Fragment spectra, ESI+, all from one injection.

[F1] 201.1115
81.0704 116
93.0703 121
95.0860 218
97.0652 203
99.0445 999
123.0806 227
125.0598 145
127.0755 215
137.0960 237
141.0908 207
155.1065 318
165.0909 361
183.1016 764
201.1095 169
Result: The ion is C10H17O4+. (p = 1.00). RT 1.5 min.
Peak formulas, by exact mass: 183.1016 = C10H15O3+ | 165.0909 = C10H13O2+ | 155.1065 = C9H15O2+ | 141.0908 = C8H13O2+ | 137.0960 = C9H13O+ | 127.0755 = C7H11O2+ | 125.0598 = C7H9O2+ | 123.0806 = C8H11O+ | 99.0445 = C5H7O2+ | 97.0652 = C6H9O+ | 95.0860 = C7H11+ | 93.0703 = C7H9+ | 81.0704 = C6H9+

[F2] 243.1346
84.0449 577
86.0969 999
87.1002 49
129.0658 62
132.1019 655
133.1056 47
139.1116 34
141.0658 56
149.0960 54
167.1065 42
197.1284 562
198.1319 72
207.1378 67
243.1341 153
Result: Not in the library, but it fragments like Pyroglutamylvaline (CC(C)C(NC(=O)C1CCC(=O)N1)C(=O)O) offset by +14.0157 = +CH2. Formula C11H18N2O4, [M+H]+. The scaffold is a hypothesis. RT 2.0 min.
Peak formulas, by exact mass: 243.1341 = C11H19N2O4+ precursor | 197.1284 = C10H17N2O2+ | 132.1019 = C6H14NO2+ | 129.0658 = C5H9N2O2+ | 86.0969 = C5H12N+ | 84.0449 = C4H6NO+

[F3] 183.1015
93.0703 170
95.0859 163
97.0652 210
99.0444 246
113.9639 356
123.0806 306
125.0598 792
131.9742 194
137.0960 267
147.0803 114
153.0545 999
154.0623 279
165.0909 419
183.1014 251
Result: The ion is C10H15O3+. (p = 0.99). RT 1.6 min.
Peak formulas, by exact mass: 183.1014 = C10H15O3+ precursor | 165.0909 = C10H13O2+ | 154.0623 = C8H10O3+• | 153.0545 = C8H9O3+ | 147.0803 = C10H11O+ | 137.0960 = C9H13O+ | 125.0598 = C7H9O2+ | 123.0806 = C8H11O+ | 99.0444 = C5H7O2+ | 97.0652 = C6H9O+ | 95.0859 = C7H11+ | 93.0703 = C7H9+

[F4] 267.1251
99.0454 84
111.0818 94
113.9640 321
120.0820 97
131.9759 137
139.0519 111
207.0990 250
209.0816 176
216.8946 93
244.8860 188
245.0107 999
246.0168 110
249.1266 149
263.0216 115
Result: Unassigned. RT 1.5 min.

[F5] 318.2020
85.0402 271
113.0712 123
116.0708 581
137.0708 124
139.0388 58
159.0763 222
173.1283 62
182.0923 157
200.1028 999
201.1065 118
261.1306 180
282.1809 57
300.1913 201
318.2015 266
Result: Tentative composition C14H28N3O5+. (p = 0.61). RT 1.7 min.
Peak formulas, by exact mass: 318.2015 = C14H28N3O5+ precursor | 300.1913 = C14H26N3O4+ | 282.1809 = C14H24N3O3+ | 200.1028 = C8H14N3O3+ | 173.1283 = C8H17N2O2+ | 159.0763 = C6H11N2O3+ | 139.0388 = C7H7O3+ | 137.0708 = C7H9N2O+ | 116.0708 = C5H10NO2+ | 113.0712 = C5H9N2O+ | 85.0402 = C3H5N2O+

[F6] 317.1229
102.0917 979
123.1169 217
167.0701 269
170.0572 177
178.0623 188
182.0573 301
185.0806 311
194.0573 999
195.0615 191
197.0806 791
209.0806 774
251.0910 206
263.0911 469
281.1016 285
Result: C14H21O8+; most likely C14H20O8 as [M+H]+. No structure assigned. (p = 0.94). RT 1.8 min.
Peak formulas, by exact mass: 281.1016 = C14H17O6+ | 263.0911 = C14H15O5+ | 251.0910 = C13H15O5+ | 209.0806 = C11H13O4+ | 197.0806 = C10H13O4+ | 194.0573 = C10H10O4+• | 185.0806 = C9H13O4+ | 182.0573 = C9H10O4+• | 178.0623 = C10H10O3+• | 170.0572 = C8H10O4+• | 167.0701 = C9H11O3+ | 123.1169 = C9H15+

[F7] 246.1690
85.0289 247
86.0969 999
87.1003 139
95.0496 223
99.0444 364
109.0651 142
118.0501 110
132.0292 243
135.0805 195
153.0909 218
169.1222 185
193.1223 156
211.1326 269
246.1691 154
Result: The ion is C12H24NO4+. (p = 1.00). RT 1.9 min.
Peak formulas, by exact mass: 246.1691 = C12H24NO4+ precursor | 211.1326 = C12H19O3+ | 193.1223 = C12H17O2+ | 169.1222 = C10H17O2+ | 153.0909 = C9H13O2+ | 135.0805 = C9H11O+ | 109.0651 = C7H9O+ | 99.0444 = C5H7O2+ | 95.0496 = C6H7O+ | 85.0289 = C4H5O2+

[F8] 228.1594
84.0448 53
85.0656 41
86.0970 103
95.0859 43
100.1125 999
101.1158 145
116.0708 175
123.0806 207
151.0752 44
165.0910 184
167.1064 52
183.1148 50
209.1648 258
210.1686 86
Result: The ion is C12H22NO3+. (p = 0.99). RT 1.4 min.
Peak formulas, by exact mass: 167.1064 = C10H15O2+ | 165.0910 = C10H13O2+ | 151.0752 = C9H11O2+ | 123.0806 = C8H11O+ | 116.0708 = C5H10NO2+ | 100.1125 = C6H14N+ | 95.0859 = C7H11+ | 86.0970 = C5H12N+ | 85.0656 = C5H9O+ | 84.0448 = C4H6NO+

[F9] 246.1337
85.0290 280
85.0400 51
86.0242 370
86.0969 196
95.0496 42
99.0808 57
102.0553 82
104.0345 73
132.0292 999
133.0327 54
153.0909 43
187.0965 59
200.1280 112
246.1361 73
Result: C11H20NO5+; most likely C11H19NO5 as [M+H]+. No structure assigned. (p = 0.97). RT 1.8 min.
Peak formulas, by exact mass: 246.1361 = C11H20NO5+ precursor | 200.1280 = C10H18NO3+ | 187.0965 = C9H15O4+ | 153.0909 = C9H13O2+ | 132.0292 = C4H6NO4+ | 104.0345 = C3H6NO3+ | 102.0553 = C4H8NO2+ | 99.0808 = C6H11O+ | 95.0496 = C6H7O+ | 86.0969 = C5H12N+ | 86.0242 = C3H4NO2+ | 85.0290 = C4H5O2+
Possible structures for C11H19NO5 [M+H]+ (probability): CCCCCC(=O)CC(NCC(=O)O)C(=O)O (in silico), p=20% | not listed, p=80%

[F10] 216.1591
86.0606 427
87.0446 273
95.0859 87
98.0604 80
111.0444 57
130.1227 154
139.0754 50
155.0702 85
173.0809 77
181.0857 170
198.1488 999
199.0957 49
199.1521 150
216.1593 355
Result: C11H22NO3+; most likely C11H21NO3 as [M+H]+. No structure assigned. (p = 0.95). RT 1.9 min.
Peak formulas, by exact mass: 216.1593 = C11H22NO3+ precursor | 198.1488 = C11H20NO2+ | 139.0754 = C8H11O2+ | 130.1227 = C7H16NO+ | 111.0444 = C6H7O2+ | 98.0604 = C5H8NO+ | 95.0859 = C7H11+ | 87.0446 = C4H7O2+ | 86.0606 = C4H8NO+

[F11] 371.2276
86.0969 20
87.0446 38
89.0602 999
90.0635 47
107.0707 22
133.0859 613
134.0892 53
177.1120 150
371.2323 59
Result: The ion is C16H35O9+. (p = 0.99). RT 2.0 min.
Peak formulas, by exact mass: 177.1120 = C8H17O4+ | 133.0859 = C6H13O3+ | 89.0602 = C4H9O2+

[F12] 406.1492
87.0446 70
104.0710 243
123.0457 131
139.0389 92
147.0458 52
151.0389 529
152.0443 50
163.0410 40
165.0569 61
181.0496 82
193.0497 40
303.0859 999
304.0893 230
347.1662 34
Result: C20H24NO8+; most likely C20H23NO8 as [M+H]+. No structure assigned. Likely class: Flavonoids. (p = 0.95). RT 1.6 min.
Peak formulas, by exact mass: 303.0859 = C16H15O6+ | 193.0497 = C10H9O4+ | 181.0496 = C9H9O4+ | 151.0389 = C8H7O3+ | 139.0389 = C7H7O3+ | 104.0710 = C4H10NO2+ | 87.0446 = C4H7O2+
Possible structures for C20H23NO8 [M+H]+ (probability): O=C(O)CCCNCc1c(O)cc(O)c2c1OC(c1ccc(O)c(O)c1)C(O)C2 (in silico), p=20% | not listed, p=80%

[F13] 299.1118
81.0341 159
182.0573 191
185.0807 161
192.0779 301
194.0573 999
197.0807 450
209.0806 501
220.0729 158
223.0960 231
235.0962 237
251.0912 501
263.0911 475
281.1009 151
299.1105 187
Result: The ion is C14H19O7+. (p = 0.98). RT 1.8 min.
Peak formulas, by exact mass: 299.1105 = C14H19O7+ precursor | 263.0911 = C14H15O5+ | 251.0912 = C13H15O5+ | 235.0962 = C13H15O4+ | 223.0960 = C12H15O4+ | 220.0729 = C12H12O4+• | 209.0806 = C11H13O4+ | 197.0807 = C10H13O4+ | 194.0573 = C10H10O4+• | 192.0779 = C11H12O3+• | 185.0807 = C9H13O4+ | 182.0573 = C9H10O4+• | 81.0341 = C5H5O+

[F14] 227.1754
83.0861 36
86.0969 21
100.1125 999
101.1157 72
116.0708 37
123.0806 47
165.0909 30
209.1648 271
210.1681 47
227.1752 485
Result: The ion is C12H23N2O2+. (p = 1.00). RT 1.3 min.
Peak formulas, by exact mass: 227.1752 = C12H23N2O2+ precursor | 209.1648 = C12H21N2O+ | 123.0806 = C8H11O+ | 100.1125 = C6H14N+

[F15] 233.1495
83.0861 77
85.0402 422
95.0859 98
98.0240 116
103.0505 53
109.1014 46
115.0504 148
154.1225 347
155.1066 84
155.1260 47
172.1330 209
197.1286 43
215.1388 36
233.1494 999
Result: The ion is C10H21N2O4+. (p = 0.99). RT 1.7 min.
Peak formulas, by exact mass: 233.1494 = C10H21N2O4+ precursor | 215.1388 = C10H19N2O3+ | 197.1286 = C10H17N2O2+ | 172.1330 = C9H18NO2+ | 155.1066 = C9H15O2+ | 154.1225 = C9H16NO+ | 115.0504 = C4H7N2O2+ | 109.1014 = C8H13+ | 103.0505 = C3H7N2O2+ | 98.0240 = C4H4NO2+ | 95.0859 = C7H11+ | 85.0402 = C3H5N2O+ | 83.0861 = C6H11+

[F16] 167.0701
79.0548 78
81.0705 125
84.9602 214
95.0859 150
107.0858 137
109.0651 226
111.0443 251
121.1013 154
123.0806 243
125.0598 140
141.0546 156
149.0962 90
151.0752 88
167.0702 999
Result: The ion is best explained as C9H11O3+. RT 1.8 min.
Peak formulas, by exact mass: 167.0702 = C9H11O3+ precursor | 141.0546 = C7H9O3+ | 125.0598 = C7H9O2+ | 123.0806 = C8H11O+ | 111.0443 = C6H7O2+ | 109.0651 = C7H9O+ | 95.0859 = C7H11+ | 81.0705 = C6H9+ | 79.0548 = C6H7+

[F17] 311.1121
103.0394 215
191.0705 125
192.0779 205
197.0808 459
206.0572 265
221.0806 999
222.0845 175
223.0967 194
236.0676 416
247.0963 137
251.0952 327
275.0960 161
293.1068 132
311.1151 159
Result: The ion is C15H19O7+. (p = 0.99). RT 1.9 min.
Peak formulas, by exact mass: 311.1151 = C15H19O7+ precursor | 247.0963 = C14H15O4+ | 236.0676 = C12H12O5+• | 223.0967 = C12H15O4+ | 221.0806 = C12H13O4+ | 206.0572 = C11H10O4+• | 197.0808 = C10H13O4+ | 192.0779 = C11H12O3+• | 191.0705 = C11H11O3+ | 103.0394 = C4H7O3+

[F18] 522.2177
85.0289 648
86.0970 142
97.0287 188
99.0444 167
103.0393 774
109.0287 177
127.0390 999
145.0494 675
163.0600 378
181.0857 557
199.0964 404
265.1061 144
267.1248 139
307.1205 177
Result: C22H36NO13+; most likely C22H32O13 as [M+NH4]+. No structure assigned. (p = 0.98). RT 2.0 min.
Peak formulas, by exact mass: 267.1248 = C17H17NO2+• | 199.0964 = C10H15O4+ | 181.0857 = C10H13O3+ | 163.0600 = C6H11O5+ | 145.0494 = C6H9O4+ | 127.0390 = C6H7O3+ | 109.0287 = C6H5O2+ | 103.0393 = C4H7O3+ | 99.0444 = C5H7O2+ | 97.0287 = C5H5O2+ | 85.0289 = C4H5O2+

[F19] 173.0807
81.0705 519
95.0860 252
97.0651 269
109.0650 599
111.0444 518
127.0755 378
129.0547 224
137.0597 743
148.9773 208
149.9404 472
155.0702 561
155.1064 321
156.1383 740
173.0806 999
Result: The ion is C8H13O4+. (p = 0.96). RT 1.4 min.
Peak formulas, by exact mass: 173.0806 = C8H13O4+ precursor | 155.0702 = C8H11O3+ | 137.0597 = C8H9O2+ | 129.0547 = C6H9O3+ | 127.0755 = C7H11O2+ | 111.0444 = C6H7O2+ | 109.0650 = C7H9O+ | 97.0651 = C6H9O+ | 95.0860 = C7H11+ | 81.0705 = C6H9+

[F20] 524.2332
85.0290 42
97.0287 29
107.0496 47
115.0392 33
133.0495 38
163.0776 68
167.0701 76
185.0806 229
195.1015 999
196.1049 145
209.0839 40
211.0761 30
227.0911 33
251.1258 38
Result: C22H38NO13+; most likely C22H34O13 as [M+NH4]+. No structure assigned. (p = 1.00). RT 1.9 min.
Peak formulas, by exact mass: 195.1015 = C11H15O3+ | 185.0806 = C9H13O4+ | 167.0701 = C9H11O3+ | 107.0496 = C7H7O+ | 85.0290 = C4H5O2+

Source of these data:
Organism: Homo sapiens
Instrument: Q Exactive
Preparation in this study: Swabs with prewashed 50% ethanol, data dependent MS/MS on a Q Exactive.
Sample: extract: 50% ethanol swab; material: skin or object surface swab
Data set: MS Group 4 Person 4.1 through 4.4
